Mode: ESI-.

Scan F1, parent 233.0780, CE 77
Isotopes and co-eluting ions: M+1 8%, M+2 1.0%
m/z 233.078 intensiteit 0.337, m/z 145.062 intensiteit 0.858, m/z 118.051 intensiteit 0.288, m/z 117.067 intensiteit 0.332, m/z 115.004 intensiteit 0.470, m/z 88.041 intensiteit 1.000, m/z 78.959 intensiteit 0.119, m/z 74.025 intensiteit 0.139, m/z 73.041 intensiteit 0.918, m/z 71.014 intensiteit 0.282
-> Composition C8H13N2O6-; not identified further. Likely class: Carboxylic acids and derivatives. It comes off at 747 s.
Fragment ions: 71.014 C3H3O2-; 73.041 C2H5N2O-; 74.025 C2H4NO2-; 88.041 C3H6NO2-; 115.004 C4H3O4-; 117.067 C4H9N2O2-; 118.051 C4H8NO3-; 145.062 C5H9N2O3- loss of C3H4O3; 233.078 C8H13N2O6- (precursor)

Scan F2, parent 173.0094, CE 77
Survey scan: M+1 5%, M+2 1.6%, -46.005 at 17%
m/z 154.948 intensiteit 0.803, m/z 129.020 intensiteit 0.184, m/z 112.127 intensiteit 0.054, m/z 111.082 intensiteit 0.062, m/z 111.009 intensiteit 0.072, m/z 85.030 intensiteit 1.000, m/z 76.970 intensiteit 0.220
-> Composition C6H5O6-; not identified further. It comes off at 786 s.
Fragment ions: 85.030 C4H5O2- loss of C2O4; 111.009 C5H3O3- loss of CH2O3; 129.020 C5H5O4- loss of CO2

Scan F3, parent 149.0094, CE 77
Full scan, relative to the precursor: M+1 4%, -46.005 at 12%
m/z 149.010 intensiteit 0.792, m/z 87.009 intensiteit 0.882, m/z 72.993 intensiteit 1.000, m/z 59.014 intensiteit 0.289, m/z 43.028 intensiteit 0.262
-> Composition C4H5O6-; not identified further. It comes off at 809 s.
Fragment ions: 59.014 C2H3O2- loss of C2H2O4; 72.993 C2HO3- loss of C2H4O3; 87.009 C3H3O3- loss of CH2O3; 149.010 C4H5O6- (precursor)

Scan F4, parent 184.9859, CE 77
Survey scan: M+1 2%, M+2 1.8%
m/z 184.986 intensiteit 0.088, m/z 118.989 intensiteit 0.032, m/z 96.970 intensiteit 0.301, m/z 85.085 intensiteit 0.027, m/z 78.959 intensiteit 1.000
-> C3H6O7P-; most likely C3H7O7P as [M-H]-. No structure assigned. It comes off at 822 s.
Possible structures for C3H7O7P [M-H]- (probability): 0.26 3-phosphoglyceric acid, O=C(O)C(O)COP(=O)(O)O; 0.26 2-phosphoglyceric acid, O=C(O)C(CO)OP(=O)(O)O; 0.07 phosphono 2,3-dihydroxypropanoate, O=C(OP(=O)(O)O)C(O)CO; 0.41 other
Fragment ions: 78.959 O3P-; 96.970 H2O4P- loss of C3H4O3; 184.986 C3H6O7P- (precursor)

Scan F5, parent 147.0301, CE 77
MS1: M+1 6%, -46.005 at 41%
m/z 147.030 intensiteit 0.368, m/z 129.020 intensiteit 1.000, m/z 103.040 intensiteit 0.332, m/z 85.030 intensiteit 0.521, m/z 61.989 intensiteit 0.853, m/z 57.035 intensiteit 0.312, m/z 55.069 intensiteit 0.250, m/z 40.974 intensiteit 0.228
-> Composition C5H7O5-; not identified further. Likely class: Hydroxy acids and derivatives. It comes off at 809 s.
Fragment ions: 57.035 C3H5O- loss of C2H2O4; 85.030 C4H5O2- loss of CH2O3; 103.040 C4H7O3- loss of CO2; 129.020 C5H5O4- loss of H2O; 147.030 C5H7O5- (precursor)

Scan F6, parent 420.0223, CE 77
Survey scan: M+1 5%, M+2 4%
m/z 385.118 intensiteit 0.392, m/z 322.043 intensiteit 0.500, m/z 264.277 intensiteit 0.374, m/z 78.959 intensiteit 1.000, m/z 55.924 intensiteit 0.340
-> Unknown. It comes off at 770 s.

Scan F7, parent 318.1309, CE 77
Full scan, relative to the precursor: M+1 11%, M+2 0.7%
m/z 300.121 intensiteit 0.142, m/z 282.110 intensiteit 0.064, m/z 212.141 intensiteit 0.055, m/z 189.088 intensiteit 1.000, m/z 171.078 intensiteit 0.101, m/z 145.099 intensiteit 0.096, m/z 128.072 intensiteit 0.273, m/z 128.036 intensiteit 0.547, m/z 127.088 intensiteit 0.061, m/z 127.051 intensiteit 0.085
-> Composition C12H20N3O7-; not identified further. Likely class: Carboxylic acids and derivatives. It comes off at 832 s.
Fragment ions: 127.051 C5H7N2O2-; 127.088 C6H11N2O-; 128.036 C5H6NO3-; 128.072 C6H10NO2-; 145.099 C6H13N2O2-; 171.078 C7H11N2O3-; 189.088 C7H13N2O4-; 212.141 C10H18N3O2-; 282.110 C12H16N3O5- loss of 2 H2O; 300.121 C12H18N3O6- loss of H2O

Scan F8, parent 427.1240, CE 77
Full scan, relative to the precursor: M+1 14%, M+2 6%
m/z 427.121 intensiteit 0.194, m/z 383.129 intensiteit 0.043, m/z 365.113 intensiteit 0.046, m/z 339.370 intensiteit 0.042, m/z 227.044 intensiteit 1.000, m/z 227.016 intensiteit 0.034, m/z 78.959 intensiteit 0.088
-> Best formula C13H25N4O10P as [M-H]-; not identified further. It comes off at 839 s.
Fragment ions: 78.959 O3P-; 227.044 C5H12N2O6P-; 427.121 C13H24N4O10P- (precursor)

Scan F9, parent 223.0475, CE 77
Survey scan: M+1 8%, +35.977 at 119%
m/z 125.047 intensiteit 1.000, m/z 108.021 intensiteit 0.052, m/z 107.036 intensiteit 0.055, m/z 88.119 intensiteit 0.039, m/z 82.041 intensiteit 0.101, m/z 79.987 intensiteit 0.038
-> C8H7N4O4-; most likely C8H8N4O4 as [M-H]-. No structure assigned. It comes off at 807 s.
Fragment ions: 82.041 C3H4N3-; 108.021 C4H2N3O-; 125.047 C4H5N4O- loss of C4H2O3

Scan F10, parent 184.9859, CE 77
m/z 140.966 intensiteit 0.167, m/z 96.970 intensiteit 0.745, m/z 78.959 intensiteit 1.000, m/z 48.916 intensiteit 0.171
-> C3H6O7P-; most likely C3H7O7P as [M-H]-. No structure assigned. It comes off at 751 s.
Possible structures for C3H7O7P [M-H]- (probability): 0.30 3-phosphoglyceric acid, O=C(O)C(O)COP(=O)(O)O; 0.25 2-phosphoglyceric acid, O=C(O)C(CO)OP(=O)(O)O; 0.07 phosphono 2,3-dihydroxypropanoate, O=C(OP(=O)(O)O)C(O)CO; 0.38 other
Fragment ions: 78.959 O3P-; 96.970 H2O4P- loss of C3H4O3

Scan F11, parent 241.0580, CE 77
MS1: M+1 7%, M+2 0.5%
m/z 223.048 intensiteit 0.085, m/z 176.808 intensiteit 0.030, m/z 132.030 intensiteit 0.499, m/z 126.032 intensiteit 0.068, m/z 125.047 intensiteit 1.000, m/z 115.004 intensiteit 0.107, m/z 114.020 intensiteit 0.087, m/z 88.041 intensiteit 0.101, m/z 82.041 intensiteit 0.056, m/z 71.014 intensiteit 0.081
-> C8H9N4O5-; most likely C8H10N4O5 as [M-H]-. No structure assigned. It comes off at 810 s.
Possible structures for C8H10N4O5 [M-H]- (probability): 0.38 2-[[2-(1,2,4-triazol-1-yl)acetyl]amino]butanedioic acid, O=C(O)CC(NC(=O)Cn1cncn1)C(=O)O; 0.04 2-[[2-(triazol-1-yl)acetyl]amino]butanedioic acid, O=C(O)CC(NC(=O)Cn1ccnn1)C(=O)O; 0.58 other
Fragment ions: 71.014 C3H3O2-; 82.041 C3H4N3-; 88.041 C3H6NO2-; 114.020 C4H4NO3-; 115.004 C4H3O4-; 125.047 C4H5N4O-; 126.032 C4H4N3O2-; 132.030 C4H6NO4-; 223.048 C8H7N4O4- loss of H2O

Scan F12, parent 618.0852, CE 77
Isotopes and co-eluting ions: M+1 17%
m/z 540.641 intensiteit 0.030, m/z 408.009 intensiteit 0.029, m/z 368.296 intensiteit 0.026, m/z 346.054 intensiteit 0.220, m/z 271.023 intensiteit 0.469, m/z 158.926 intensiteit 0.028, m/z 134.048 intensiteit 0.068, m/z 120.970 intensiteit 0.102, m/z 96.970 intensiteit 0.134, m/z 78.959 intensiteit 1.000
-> Composition C17H26N5O16P2-; not identified further. It comes off at 764 s.
Fragment ions: 78.959 O3P-; 96.970 H2O4P-; 120.970 C2H2O4P-; 134.048 C5H4N5-; 271.023 C7H12O9P-

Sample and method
Source: Escherichia coli
Instrument: Thermo Orbitrap Exploris 240
Preparation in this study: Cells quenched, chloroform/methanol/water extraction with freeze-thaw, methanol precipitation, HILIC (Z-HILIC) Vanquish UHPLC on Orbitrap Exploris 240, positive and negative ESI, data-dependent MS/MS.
Dose: 4x MIC
Time: 2 h
Strain: clinical isolate
Material: bacterial cell pellet
Dataset: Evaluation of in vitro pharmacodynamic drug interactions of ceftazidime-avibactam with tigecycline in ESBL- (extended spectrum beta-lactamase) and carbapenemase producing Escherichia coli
